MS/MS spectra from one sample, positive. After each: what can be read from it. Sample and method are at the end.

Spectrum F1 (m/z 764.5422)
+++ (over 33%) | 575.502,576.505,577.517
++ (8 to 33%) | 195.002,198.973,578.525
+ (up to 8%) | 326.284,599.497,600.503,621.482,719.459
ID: Level 3: PG 34:2 | C40H75O10P | [M+NH4]+. Eluted at 727 s.
Peak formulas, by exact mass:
621.482 C34H70O7P+
578.525 C33H73NO4P+
577.517 C37H69O4+
575.502 C37H67O4+
326.284 C23H36N+

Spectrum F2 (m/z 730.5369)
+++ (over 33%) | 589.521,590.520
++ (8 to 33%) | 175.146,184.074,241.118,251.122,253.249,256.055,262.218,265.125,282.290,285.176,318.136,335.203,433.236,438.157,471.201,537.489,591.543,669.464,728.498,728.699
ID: The ion is C40H77NO8P+. Likely class: Glycerophospholipids. Eluted at 591 s.
Peak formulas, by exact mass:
589.521 C38H69O4+
537.489 C34H65O4+
433.236 C21H38O7P+
184.074 C5H15NO4P+

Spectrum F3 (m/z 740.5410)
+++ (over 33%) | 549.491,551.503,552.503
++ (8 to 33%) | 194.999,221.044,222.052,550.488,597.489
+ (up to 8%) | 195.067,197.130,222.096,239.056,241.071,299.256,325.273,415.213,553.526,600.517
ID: PG 32:0, C38H75O10P, [M+NH4]+; phosphatidylglycerol (or its isomer BMP) by its class-specific fragments. Eluted at 594 s.
Peak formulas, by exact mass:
600.517 C35H70NO6+
551.503 C35H67O4+
325.273 C20H37O3+
299.256 C18H35O3+
241.071 C11H13O6+
222.096 C8H16NO6+
222.052 C7H13NO5P+
221.044 C11H9O5+
197.130 C8H22O3P+

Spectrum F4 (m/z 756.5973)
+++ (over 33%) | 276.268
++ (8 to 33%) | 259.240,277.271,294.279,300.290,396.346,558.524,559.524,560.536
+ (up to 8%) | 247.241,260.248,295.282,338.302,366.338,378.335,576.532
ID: Likely formula C43H81NO9 ([M+H]+, ion C43H82NO9+). Likely class: Sphingolipids. Eluted at 614 s.
Peak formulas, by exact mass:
576.532 C37H70NO3+
559.524 C41H67+
558.524 C37H68NO2+
396.346 C24H46NO3+
378.335 C24H44NO2+
366.338 C23H44NO2+
300.290 C18H38NO2+
294.279 C19H36NO+
276.268 C19H34N+
247.241 C18H31+

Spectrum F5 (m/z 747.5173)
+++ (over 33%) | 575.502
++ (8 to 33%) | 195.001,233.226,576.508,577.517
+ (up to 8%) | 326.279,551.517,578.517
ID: Likely formula C40H75O10P ([M+H]+, ion C40H76O10P+). Eluted at 732 s.
Peak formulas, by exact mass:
577.517 C37H69O4+
575.502 C37H67O4+
551.517 C39H67O+
233.226 C17H29+

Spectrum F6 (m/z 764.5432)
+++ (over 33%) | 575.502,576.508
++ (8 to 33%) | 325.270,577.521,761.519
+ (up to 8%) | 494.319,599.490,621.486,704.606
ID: [M+NH4]+ of PG 34:2, C40H75O10P (rule-based lipid annotation). Eluted at 639 s.
Peak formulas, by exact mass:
621.486 C34H70O7P+
577.521 C37H69O4+
575.502 C37H67O4+

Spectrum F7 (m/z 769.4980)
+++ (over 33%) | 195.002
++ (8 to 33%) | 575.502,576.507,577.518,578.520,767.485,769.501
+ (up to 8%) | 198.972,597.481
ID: Likely formula C40H75O10P ([M+Na]+, ion C40H75NaO10P+). Likely class: Glycerophospholipids. Eluted at 725 s.
Peak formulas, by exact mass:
769.501 C40H75NaO10P+ (precursor)
195.002 C3H9NaO6P+

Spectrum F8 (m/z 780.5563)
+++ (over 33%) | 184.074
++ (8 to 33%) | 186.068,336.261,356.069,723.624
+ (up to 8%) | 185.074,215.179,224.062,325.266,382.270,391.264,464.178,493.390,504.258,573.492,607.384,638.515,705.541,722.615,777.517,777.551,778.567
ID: Level 3: PC 36:5 | C44H78NO8P | [M+H]+. Eluted at 611 s.
Peak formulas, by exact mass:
638.515 C41H68NO4+
493.390 C30H53O5+
391.264 C27H35O2+
382.270 C18H41NO5P+
215.179 C16H23+

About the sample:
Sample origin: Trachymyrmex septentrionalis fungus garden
MS platform: maXis
Extract: dichloromethane/methanol
Material: fungus garden
Method: C18 reversed phase, ESI, maXis Q-TOF
Data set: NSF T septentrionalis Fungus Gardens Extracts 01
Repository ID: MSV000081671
